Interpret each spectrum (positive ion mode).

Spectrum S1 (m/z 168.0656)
126.0551 999 "C6H8NO2+" / 108.0448 539 "C6H6NO+" / 168.0655 226 "C8H10NO3+ precursor" / 80.0501 81 "C5H6N+" / 150.0549 65 "C8H8NO2+" / 122.0603 40 "C7H8NO+" / 98.0605 35 / 138.0551 30 / 150.0914 27 / 96.0448 26 / 140.0706 25 / 81.0341 18 / 124.0394 11 / 94.0656 10
The ion is C8H10NO3+. It comes off at 5.4 min.

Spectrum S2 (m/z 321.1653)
138.0550 999 "C7H8NO2+" / 276.1078 408 "C11H18NO7+" / 186.0761 342 "C8H12NO4+" / 168.0657 257 "C8H10NO3+" / 144.0655 206 "C6H10NO3+" / 126.0552 142 "C6H8NO2+" / 96.0447 64 "C5H6NO+" / 98.0604 63 "C5H8NO+" / 84.0450 31 / 134.0274 25 / 109.0291 24 / 127.0394 17 / 81.0339 14 / 99.0448 12 / 95.9688 11 / 97.0285 11
The ion is C13H25N2O7+. Class: Organooxygen compounds. It comes off at 5.4 min.

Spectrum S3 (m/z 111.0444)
83.0134 999 "C4H3O2+" / 111.0443 480 "C6H7O2+ precursor" / 83.0497 382 "C5H7O+" / 101.0237 236 / 94.0293 86 / 95.0496 80 / 79.0185 55 "C5H3O+" / 93.0705 27 / 79.0547 21 / 81.0705 21 / 93.0339 18 / 93.0454 18 / 105.0451 14 / 91.0547 12
The ion is C6H7O2+. May be an in-source fragment. It comes off at 5.4 min.

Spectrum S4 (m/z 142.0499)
100.0397 999 "C4H6NO2+" / 124.0759 846 / 96.0448 505 "C5H6NO+" / 114.0552 334 "C5H8NO2+" / 96.0812 328 / 81.0705 307 / 142.0499 234 "C6H8NO3+ precursor" / 70.0658 188 "C4H8N+" / 98.0605 137 "C5H8NO+" / 100.0952 114 / 72.0451 91 "C3H6NO+" / 79.0548 90 / 82.0293 79 "C4H4NO+" / 114.0917 72 / 73.0291 54 "C3H5O2+" / 86.0606 53 "C4H8NO+" / 99.0921 51 / 124.0397 42 "C6H6NO2+" / 100.0762 36 / 82.0657 35 / 112.0761 27 / 83.0133 25 / 83.0689 24 / 72.0815 22 / 84.0450 22 / 127.0265 19 / 81.0342 19 / 125.0599 17
The ion is C6H8NO3+. It comes off at 5.5 min.

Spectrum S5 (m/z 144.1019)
126.0915 999 "C7H12NO+" / 98.0605 481 "C5H8NO+" / 144.1018 245 "C7H14NO2+ precursor" / 84.0450 224 "C4H6NO+" / 84.9602 146 / 70.0658 144 "C4H8N+" / 85.0654 132 "C5H9O+" / 85.0290 123 "C4H5O2+" / 84.0813 91 "C5H10N+" / 98.0968 90 "C6H12N+" / 112.0396 74 / 72.0814 58 "C4H10N+" / 80.0137 55 / 126.0553 50 / 102.0918 47 "C5H12NO+" / 120.9811 43 / 102.9707 43 / 113.0298 37 / 74.0607 34 / 126.0373 32 / 88.0762 31 / 71.0499 28 / 83.0862 20 / 100.0761 20 / 116.9722 19 / 116.0708 19 / 102.0552 17 / 115.0508 16
The ion is C7H14NO2+. It comes off at 5.5 min.

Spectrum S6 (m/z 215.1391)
86.0970 999 "C5H12N+" / 198.1125 811 "C10H16NO3+" / 215.1398 249 "C10H19N2O3+ precursor" / 84.0450 192 "C4H6NO+" / 70.0658 163 "C4H8N+" / 98.0607 67 "C5H8NO+" / 130.0501 60 "C5H8NO3+" / 169.1335 47 "C9H17N2O+" / 140.0710 39 / 156.0655 36 / 72.0814 31 / 116.0710 25 / 86.0605 17 / 128.0713 16 / 105.0708 16 / 155.0705 16 / 80.0503 16 / 187.0744 16 / 126.0920 15 / 156.1029 15 / 169.1038 14 / 155.0817 14 / 82.0653 12 / 93.9732 12 / 151.0749 12 / 89.8992 11
C10H19N2O3+; most likely C10H18N2O3 as [M+H]+. No structure assigned. Class: Carboxylic acids and derivatives. It comes off at 5.6 min.
Structure candidates for C10H18N2O3 [M+H]+, most likely first: 2-amino-5-oxo-5-piperidin-1-ylpentanoic acid, NC(CCC(=O)N1CCCCC1)C(=O)O (in silico) (0.13); none of these (0.87)

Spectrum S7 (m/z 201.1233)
86.0970 999 "C5H12N+" / 201.1233 597 "C9H17N2O3+ precursor" / 173.1285 508 "C8H17N2O2+" / 153.1022 341 "C8H13N2O+" / 128.1071 227 "C7H14NO+" / 183.1129 180 "C9H15N2O2+" / 114.0916 164 "C6H12NO+" / 87.0558 154 "C3H7N2O+" / 156.1019 150 "C8H14NO2+" / 141.1023 86 "C7H13N2O+" / 155.1175 84 "C8H15N2O+" / 72.0450 66 "C3H6NO+" / 126.0914 58 "C7H12NO+" / 145.1013 56 / 70.0294 48 "C3H4NO+" / 138.0915 46 "C8H12NO+" / 159.1167 45 / 110.0969 27 / 85.0403 26 / 171.1127 25 / 159.0916 23 / 131.0855 22 / 113.1075 21 / 127.1233 20 / 84.0813 20 / 97.0401 18 / 125.1076 16 / 107.0859 16
C9H17N2O3+; most likely C9H16N2O3 as [M+H]+. No structure assigned. Class: Carboxylic acids and derivatives. It comes off at 5.6 min.
Structure candidates for C9H16N2O3 [M+H]+, most likely first: CC(C)CC1N=C(O)C(CO)N=C1O (0.30); Cyclo-(Ile-Ser), CCC(C)C1NC(=O)C(CO)NC1=O (0.26); none of these (0.44)

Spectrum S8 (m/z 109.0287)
81.0341 999 "C5H5O+" / 109.0287 630 "C6H5O2+ precursor" / 81.0704 105 / 79.0548 65
The ion is C6H5O2+. It comes off at 5.6 min.
Structure candidates, most likely first: 1,4-benzoquinone, O=C1C=CC(=O)C=C1 as [M+H]+ (0.23); 1,2-Benzoquinone, O=C1C=CC=CC1=O as [M+H]+ (0.15); 5-Hydroxymethyl-2-furancarboxaldehyde, O=Cc1ccc(CO)o1 as [M+H-H2O]+ (0.14); Pyrogallol, Oc1cccc(O)c1O as [M+H-H2O]+ (0.04); Hydroxyquinol, Oc1ccc(O)c(O)c1 as [M+H-H2O]+ (0.03); none of these (0.41)

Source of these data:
Sample origin: Streptomyces scabiei
Instrument: Q Exactive
Extract: ethyl acetate
Strain: 87.22
Genotype: wild type
Medium: modified MYM agar
Title: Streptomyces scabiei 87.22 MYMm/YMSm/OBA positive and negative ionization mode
Tags: plant pathogen Streptomyces scabiei
